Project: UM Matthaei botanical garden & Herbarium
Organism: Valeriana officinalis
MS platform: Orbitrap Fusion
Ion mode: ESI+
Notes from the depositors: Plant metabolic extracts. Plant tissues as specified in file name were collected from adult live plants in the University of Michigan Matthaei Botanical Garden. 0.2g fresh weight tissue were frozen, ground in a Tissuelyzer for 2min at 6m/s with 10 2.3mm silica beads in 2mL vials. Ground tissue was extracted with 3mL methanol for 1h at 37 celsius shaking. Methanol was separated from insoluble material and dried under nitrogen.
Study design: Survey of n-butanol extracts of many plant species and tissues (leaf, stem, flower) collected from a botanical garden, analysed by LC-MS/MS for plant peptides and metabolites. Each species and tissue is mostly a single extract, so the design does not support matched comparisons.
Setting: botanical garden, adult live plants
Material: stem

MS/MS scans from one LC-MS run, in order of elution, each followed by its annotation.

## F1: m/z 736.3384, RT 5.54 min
81.0704 21 C6H9+
123.1169 100 C9H15+
151.1121 27 C10H15O+
165.0909 37 C10H13O2+
169.1223 74 C10H17O2+
187.1327 30 C10H19O3+
201.1123 61 C10H17O4+
211.0963 20 C11H15O4+
327.1433 85 C16H23O7+
369.2264 21 C20H33O6+
Call: Tentative composition C33H54NO17+.

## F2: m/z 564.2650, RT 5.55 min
107.0860 16 C8H11+
117.0703 30 C9H9+
127.0394 13 C6H7O3+
133.0647 22 C9H9O+
135.0805 62 C9H11O+
163.0753 86 C10H11O2+
181.0860 28 C10H13O3+
205.0698 23 C8H13O6+
205.0870 14 C12H13O3+
223.0964 100 C12H15O4+
Call: Likely formula C25H38O13 ([M+NH4]+, ion C25H42NO13+). Likely class: Prenol lipids.

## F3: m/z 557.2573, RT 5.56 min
123.1170 4
199.0204 3
215.1275 3
221.0787 7 C10H14NaO4+
275.1097 3
363.1047 9
381.1154 36 C16H22NaO9+
455.1885 100 C20H32NaO10+
557.2556 30 C25H42NaO12+ precursor
Call: Likely formula C25H42O12 ([M+Na]+, ion C25H42NaO12+).
